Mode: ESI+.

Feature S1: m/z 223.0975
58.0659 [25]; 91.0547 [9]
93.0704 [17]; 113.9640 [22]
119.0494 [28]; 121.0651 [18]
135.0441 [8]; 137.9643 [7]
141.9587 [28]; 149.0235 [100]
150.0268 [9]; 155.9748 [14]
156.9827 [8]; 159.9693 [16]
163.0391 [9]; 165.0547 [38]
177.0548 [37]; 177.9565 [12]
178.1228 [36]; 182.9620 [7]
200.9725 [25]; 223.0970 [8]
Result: Likely formula C12H14O4 ([M+H]+, ion C12H15O4+). Observed at 15.5 min.
Fragment ions: m/z 91.0547 C7H7+; m/z 93.0704 C7H9+; m/z 119.0494 C8H7O+; m/z 121.0651 C8H9O+; m/z 135.0441 C8H7O2+ (loss of C4H8O2); m/z 149.0235 C8H5O3+ (loss of C4H10O); m/z 163.0391 C9H7O3+ (loss of C3H8O); m/z 165.0547 C9H9O3+ (loss of C3H6O); m/z 177.0548 C10H9O3+ (loss of C2H6O); m/z 223.0970 C12H15O4+ (precursor)

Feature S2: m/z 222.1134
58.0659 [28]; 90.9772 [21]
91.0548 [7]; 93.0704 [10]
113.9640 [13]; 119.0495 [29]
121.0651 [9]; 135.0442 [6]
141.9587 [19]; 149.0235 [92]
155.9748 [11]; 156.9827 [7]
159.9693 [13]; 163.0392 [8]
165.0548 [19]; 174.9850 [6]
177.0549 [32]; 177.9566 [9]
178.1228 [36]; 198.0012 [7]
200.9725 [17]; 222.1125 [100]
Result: Composition C12H16NO3+; not identified further. Observed at 15.6 min.
Fragment ions: m/z 58.0659 C3H8N+; m/z 91.0548 C7H7+; m/z 93.0704 C7H9+; m/z 119.0495 C8H7O+; m/z 121.0651 C8H9O+; m/z 135.0442 C8H7O2+ (loss of C4H9NO); m/z 149.0235 C8H5O3+ (loss of C4H11N); m/z 163.0392 C9H7O3+ (loss of C3H9N); m/z 165.0548 C9H9O3+ (loss of C3H7N); m/z 177.0549 C10H9O3+ (loss of C2H7N); m/z 178.1228 C11H16NO+ (loss of CO2); m/z 222.1125 C12H16NO3+ (precursor)
Ranked candidates for C12H16NO3 [M]+: C[N+](C)(C)CC(=O)c1ccc(C(=O)O)cc1 (in silico) 0.10; [2-(1,3-benzodioxol-5-yl)-2-oxoethyl]-trimethylazanium, C[N+](C)(C)CC(=O)c1ccc2c(c1)OCO2 0.03; not listed 0.87

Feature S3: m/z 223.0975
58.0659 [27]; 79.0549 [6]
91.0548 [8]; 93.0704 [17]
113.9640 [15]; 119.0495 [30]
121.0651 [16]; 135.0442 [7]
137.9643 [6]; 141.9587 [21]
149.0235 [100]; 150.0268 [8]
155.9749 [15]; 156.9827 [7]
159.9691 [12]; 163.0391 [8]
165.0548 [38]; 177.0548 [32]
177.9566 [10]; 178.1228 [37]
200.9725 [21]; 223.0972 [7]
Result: Likely formula C12H14O4 ([M+H]+, ion C12H15O4+). Observed at 15.6 min.
Fragment ions: m/z 79.0549 C6H7+; m/z 91.0548 C7H7+; m/z 93.0704 C7H9+; m/z 119.0495 C8H7O+; m/z 121.0651 C8H9O+; m/z 135.0442 C8H7O2+ (loss of C4H8O2); m/z 149.0235 C8H5O3+ (loss of C4H10O); m/z 163.0391 C9H7O3+ (loss of C3H8O); m/z 165.0548 C9H9O3+ (loss of C3H6O); m/z 177.0548 C10H9O3+ (loss of C2H6O); m/z 223.0972 C12H15O4+ (precursor)

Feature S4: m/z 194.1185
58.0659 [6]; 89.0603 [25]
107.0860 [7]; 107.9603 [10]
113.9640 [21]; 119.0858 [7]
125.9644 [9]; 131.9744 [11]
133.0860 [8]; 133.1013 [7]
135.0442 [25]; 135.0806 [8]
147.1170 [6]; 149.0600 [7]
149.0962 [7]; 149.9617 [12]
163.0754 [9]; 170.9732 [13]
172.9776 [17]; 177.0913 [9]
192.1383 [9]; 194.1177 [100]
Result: Composition C11H16NO2+; not identified further. Observed at 15.6 min.
Fragment ions: m/z 58.0659 C3H8N+; m/z 107.0860 C8H11+ (loss of C3H5NO2); m/z 119.0858 C9H11+ (loss of C2H5NO2); m/z 133.1013 C10H13+ (loss of CH3NO2); m/z 135.0442 C8H7O2+ (loss of C3H9N); m/z 135.0806 C9H11O+ (loss of C2H5NO); m/z 149.0600 C9H9O2+ (loss of C2H7N); m/z 149.0962 C10H13O+ (loss of CH3NO); m/z 163.0754 C10H11O2+ (loss of CH5N); m/z 177.0913 C11H13O2+ (loss of NH3); m/z 194.1177 C11H16NO2+ (precursor)
Ranked candidates for C11H15NO2 [M+H]+: 3,4-Methylenedioxy-N-methylamphetamine (MDMA), CNC(C)Cc1ccc2c(c1)OCO2 0.08; 1,3-Benzodioxolylbutanamine, CCC(N)Cc1ccc2c(c1)OCO2 0.07; not listed 0.85

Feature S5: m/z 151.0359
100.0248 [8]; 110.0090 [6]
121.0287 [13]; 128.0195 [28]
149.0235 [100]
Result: Unassigned. Observed at 15.5 min.

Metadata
Listed for the study as a whole: Synechococcus, environmental samples
MS platform: Q Exactive HF-X
Preparation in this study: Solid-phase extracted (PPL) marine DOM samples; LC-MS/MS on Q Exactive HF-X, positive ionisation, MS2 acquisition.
Method: positive mode, MS2, Q Exactive HF-X
Data set: DOM Interlab-LCMS 2021 - lab 18
MassIVE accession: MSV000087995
